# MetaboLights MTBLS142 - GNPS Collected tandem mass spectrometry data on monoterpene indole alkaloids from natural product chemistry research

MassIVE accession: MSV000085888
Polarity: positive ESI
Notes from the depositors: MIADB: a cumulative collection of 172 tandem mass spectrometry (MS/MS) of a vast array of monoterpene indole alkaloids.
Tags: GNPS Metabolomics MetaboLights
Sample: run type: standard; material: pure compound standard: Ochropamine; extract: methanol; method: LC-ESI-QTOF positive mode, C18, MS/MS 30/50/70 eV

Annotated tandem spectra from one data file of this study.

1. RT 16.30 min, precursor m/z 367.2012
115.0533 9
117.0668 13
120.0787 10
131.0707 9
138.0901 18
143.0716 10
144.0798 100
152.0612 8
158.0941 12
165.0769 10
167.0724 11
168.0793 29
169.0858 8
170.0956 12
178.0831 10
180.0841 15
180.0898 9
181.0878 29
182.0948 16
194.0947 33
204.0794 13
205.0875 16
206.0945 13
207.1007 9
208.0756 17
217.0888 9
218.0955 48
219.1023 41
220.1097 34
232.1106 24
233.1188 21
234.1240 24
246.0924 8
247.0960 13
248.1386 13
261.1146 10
Putatively Ochropamine (C22H26N2O3, [M+H]+): CC=C1CN(C)C2Cc3c(n(C)c4ccccc34)C(=O)CC1C2C(=O)OC. Belongs to Alkaloids and derivatives > Vobasan alkaloids.
Fragment ions: 115.0533 C9H7+ | 117.0668 C4H9N2O2+ | 131.0707 C6H11O3+ | 138.0901 C8H12NO+ | 143.0716 C7H11O3+ | 144.0798 C10H10N+ | 168.0793 C12H10N+ loss of C10H17NO3 | 169.0858 C9H13O3+ loss of C13H14N2 | 170.0956 C12H12N+ loss of C10H15NO3 | 182.0948 C13H12N+ loss of C9H15NO3 | 194.0947 C14H12N+ loss of C8H15NO3 | 204.0794 C15H10N+ loss of C7H17NO3 | 205.0875 C12H13O3+ loss of C10H14N2 | 206.0945 C15H12N+ loss of C7H15NO3 | 207.1007 C12H15O3+ loss of C10H12N2 | 208.0756 C14H10NO+ loss of C8H17NO2 | 218.0955 C16H12N+ loss of C6H15NO3 | 219.1023 C13H15O3+ loss of C9H12N2 | 232.1106 C17H14N+ loss of C5H13NO3 | 233.1188 C14H17O3+ loss of C8H10N2

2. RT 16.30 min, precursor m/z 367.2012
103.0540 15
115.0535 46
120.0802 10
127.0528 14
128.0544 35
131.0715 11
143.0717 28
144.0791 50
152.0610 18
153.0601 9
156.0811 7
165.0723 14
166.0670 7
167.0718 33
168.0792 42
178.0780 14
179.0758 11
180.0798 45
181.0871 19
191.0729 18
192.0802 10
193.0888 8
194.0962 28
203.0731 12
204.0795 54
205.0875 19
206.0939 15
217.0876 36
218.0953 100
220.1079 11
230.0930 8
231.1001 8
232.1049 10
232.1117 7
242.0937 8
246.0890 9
C22H26N2O3, seen as [M+H]+. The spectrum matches Ochropamine, C(=O)(OC)C1C2CC(=O)c3c(c4ccccc4n3C)CC1N(C)CC2=CC (MSI level 2). Class: Alkaloids and derivatives / Vobasan alkaloids.
Fragment ions: 103.0540 C8H7+ | 115.0535 C9H7+ | 120.0802 C8H10N+ | 127.0528 C10H7+ | 131.0715 C6H11O3+ | 156.0811 C11H10N+ | 168.0792 C12H10N+ loss of C10H17NO3 | 180.0798 C13H10N+ loss of C9H17NO3 | 181.0871 C10H13O3+ loss of C12H14N2 | 192.0802 C14H10N+ loss of C8H17NO3 | 194.0962 C14H12N+ loss of C8H15NO3 | 204.0795 C15H10N+ loss of C7H17NO3 | 205.0875 C12H13O3+ loss of C10H14N2 | 217.0876 C13H13O3+ loss of C9H14N2 | 218.0953 C16H12N+ loss of C6H15NO3 | 231.1001 C14H15O3+ loss of C8H12N2 | 232.1117 C17H14N+ loss of C5H13NO3

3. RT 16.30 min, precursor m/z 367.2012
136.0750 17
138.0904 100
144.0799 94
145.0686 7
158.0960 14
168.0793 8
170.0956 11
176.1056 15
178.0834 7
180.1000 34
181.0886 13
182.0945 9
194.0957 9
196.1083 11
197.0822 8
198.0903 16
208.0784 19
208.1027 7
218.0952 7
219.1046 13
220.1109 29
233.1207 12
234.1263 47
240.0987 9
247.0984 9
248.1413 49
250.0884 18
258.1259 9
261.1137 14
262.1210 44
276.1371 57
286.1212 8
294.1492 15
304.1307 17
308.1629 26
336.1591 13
Neutral formula C22H26N2O3 ([M+H]+); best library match Ochropamine, SMILES CC=C1CN(C)C2Cc3c(n(C)c4ccccc34)C(=O)CC1C2C(=O)OC. Compound class: Alkaloids and derivatives / Vobasan alkaloids.
Fragment ions: 136.0750 C8H10NO+ | 138.0904 C8H12NO+ | 144.0799 C10H10N+ | 158.0960 C11H12N+ | 168.0793 C12H10N+ loss of C10H17NO3 | 170.0956 C12H12N+ loss of C10H15NO3 | 176.1056 C11H14NO+ loss of C11H13NO2 | 194.0957 C14H12N+ loss of C8H15NO3 | 198.0903 C13H12NO+ loss of C9H15NO2 | 218.0952 C16H12N+ loss of C6H15NO3 | 220.1109 C16H14N+ loss of C6H13NO3 | 234.1263 C17H16N+ loss of C5H11NO3 | 248.1413 C18H18N+ loss of C4H9NO3 | 250.0884 C16H12NO2+ loss of C6H15NO | 258.1259 C19H16N+ loss of C3H11NO3 | 262.1210 C18H16NO+ loss of C4H11NO2 | 276.1371 C19H18NO+ loss of C3H9NO2 | 286.1212 C20H16NO+ loss of C2H11NO2 | 294.1492 C19H20NO2+ loss of C3H7NO | 304.1307 C20H18NO2+ loss of C2H9NO | 308.1629 C20H22NO2+ loss of C2H5NO | 336.1591 C21H22NO3+ loss of CH5N
